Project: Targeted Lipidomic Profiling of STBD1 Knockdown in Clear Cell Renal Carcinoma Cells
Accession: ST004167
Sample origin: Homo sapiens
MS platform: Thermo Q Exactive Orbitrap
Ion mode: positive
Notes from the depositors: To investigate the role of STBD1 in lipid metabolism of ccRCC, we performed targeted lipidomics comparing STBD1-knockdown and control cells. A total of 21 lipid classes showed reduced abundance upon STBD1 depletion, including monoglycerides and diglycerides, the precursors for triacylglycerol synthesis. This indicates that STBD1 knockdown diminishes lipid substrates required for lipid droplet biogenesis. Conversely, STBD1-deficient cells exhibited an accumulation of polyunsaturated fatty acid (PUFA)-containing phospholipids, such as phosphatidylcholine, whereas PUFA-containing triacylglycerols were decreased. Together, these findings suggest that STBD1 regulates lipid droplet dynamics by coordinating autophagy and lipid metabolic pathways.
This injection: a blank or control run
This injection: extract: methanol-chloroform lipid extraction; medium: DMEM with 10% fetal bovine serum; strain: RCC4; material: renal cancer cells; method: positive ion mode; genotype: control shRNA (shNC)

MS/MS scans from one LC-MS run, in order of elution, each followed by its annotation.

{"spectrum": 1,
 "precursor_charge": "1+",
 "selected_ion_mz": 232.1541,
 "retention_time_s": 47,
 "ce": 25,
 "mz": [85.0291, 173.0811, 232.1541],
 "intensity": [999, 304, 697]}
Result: Ion formula C11H22NO4+; adduct and structure open. Estimated probability 1.00.
Assigned peaks: 85.0291: C4H5O2+; 173.0811: C8H13O4+ loss of C3H9N; 232.1541: C11H22NO4+ (precursor)

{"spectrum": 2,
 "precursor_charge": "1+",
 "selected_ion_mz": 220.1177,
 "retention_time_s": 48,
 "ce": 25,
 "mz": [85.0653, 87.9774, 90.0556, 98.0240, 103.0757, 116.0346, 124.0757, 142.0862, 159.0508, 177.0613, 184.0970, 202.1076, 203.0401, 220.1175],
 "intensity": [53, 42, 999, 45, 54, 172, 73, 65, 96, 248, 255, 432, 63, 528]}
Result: [M+H]+, C9H17NO5, CC(C)(CO)C(O)C(=O)NCCC(=O)O, pantothenic acid [level 2].
Assigned peaks: 85.0653: C5H9O+; 90.0556: C3H8NO2+; 98.0240: C4H4NO2+; 103.0757: C5H11O2+ from *C(O)C(C)(C)CO; 116.0346: C4H6NO3+ from *C(=O)NCCC(=O)O; 124.0757: C7H10NO+ loss of C2H8O4; 142.0862: C7H12NO2+ loss of C2H6O3; 184.0970: C9H14NO3+ loss of 2 H2O; 202.1076: C9H16NO4+ loss of H2O; 220.1175: C9H18NO5+ (precursor)

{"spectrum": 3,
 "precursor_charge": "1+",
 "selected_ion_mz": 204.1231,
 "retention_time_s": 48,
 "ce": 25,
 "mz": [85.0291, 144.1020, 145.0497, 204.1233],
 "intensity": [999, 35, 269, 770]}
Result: Ion formula C9H18NO4+; adduct and structure open. Estimated probability 1.00.
Assigned peaks: 85.0291: C4H5O2+; 145.0497: C6H9O4+ loss of C3H9N; 204.1233: C9H18NO4+ (precursor)

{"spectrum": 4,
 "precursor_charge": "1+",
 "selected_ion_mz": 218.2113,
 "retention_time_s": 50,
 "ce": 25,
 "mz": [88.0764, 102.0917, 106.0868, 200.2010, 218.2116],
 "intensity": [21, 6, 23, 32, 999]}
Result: Ion formula C12H28NO2+; adduct and structure open. Estimated probability 1.00.
Assigned peaks: 200.2010: C12H26NO+ loss of H2O; 218.2116: C12H28NO2+ (precursor)

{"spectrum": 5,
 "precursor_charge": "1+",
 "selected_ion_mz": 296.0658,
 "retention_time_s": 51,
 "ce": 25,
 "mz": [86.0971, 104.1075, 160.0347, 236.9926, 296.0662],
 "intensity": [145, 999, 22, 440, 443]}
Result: C8H20NO6P, seen as [M+K]+; assigned to Glycero-3-phosphocholine, C[N+](C)(C)CCOP(=O)([O-])OCC(O)CO. Estimated probability 0.95.
Assigned peaks: 86.0971: C5H12N+; 104.1075: C5H14NO+ choline; 296.0662: C8H20KNO6P+ (precursor)
Possible structures for C8H20NO6P [M+K]+ (probability): Glycero-3-phosphocholine, C[N+](C)(C)CCOP(=O)([O-])OCC(O)CO: 95%; something else: 5%

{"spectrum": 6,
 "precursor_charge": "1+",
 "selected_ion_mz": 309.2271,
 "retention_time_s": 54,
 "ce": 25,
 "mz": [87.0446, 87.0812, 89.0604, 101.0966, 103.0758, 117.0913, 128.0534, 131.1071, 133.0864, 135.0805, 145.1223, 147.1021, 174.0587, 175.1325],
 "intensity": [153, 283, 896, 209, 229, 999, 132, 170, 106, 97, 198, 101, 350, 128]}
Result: Ion C15H33O6+, likely [M+H]+ of C15H32O6; structure open. Estimated probability 0.93.
Assigned peaks: 87.0446: C4H7O2+; 87.0812: C5H11O+; 89.0604: C4H9O2+; 101.0966: C6H13O+; 103.0758: C5H11O2+; 117.0913: C6H13O2+; 131.1071: C7H15O2+; 133.0864: C6H13O3+; 135.0805: C9H11O+; 145.1223: C8H17O2+; 147.1021: C7H15O3+
Possible structures for C15H32O6 [M+H]+ (probability): CCCOCCOCCOCCOCCOCCOCC: 8%; CCOCCOCCOCCCOCCOCCOCC (in silico): 8%; OCCCOCCCOCCCOCCCOCCCO: 6%; something else: 78%

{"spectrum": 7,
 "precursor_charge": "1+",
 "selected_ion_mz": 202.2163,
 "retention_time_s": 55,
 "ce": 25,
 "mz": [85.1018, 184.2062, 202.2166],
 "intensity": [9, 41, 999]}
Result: Ion formula C12H28NO+; adduct and structure open. Estimated probability 0.97.
Assigned peaks: 85.1018: C6H13+; 184.2062: C12H26N+ loss of H2O; 202.2166: C12H28NO+ (precursor)

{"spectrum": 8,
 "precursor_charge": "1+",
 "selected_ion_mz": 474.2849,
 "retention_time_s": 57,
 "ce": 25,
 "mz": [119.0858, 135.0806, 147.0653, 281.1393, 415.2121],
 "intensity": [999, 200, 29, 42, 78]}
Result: Ion formula C27H40NO6+; adduct and structure open. Estimated probability 0.91.
Assigned peaks: 119.0858: C9H11+; 135.0806: C9H11O+; 281.1393: C15H21O5+
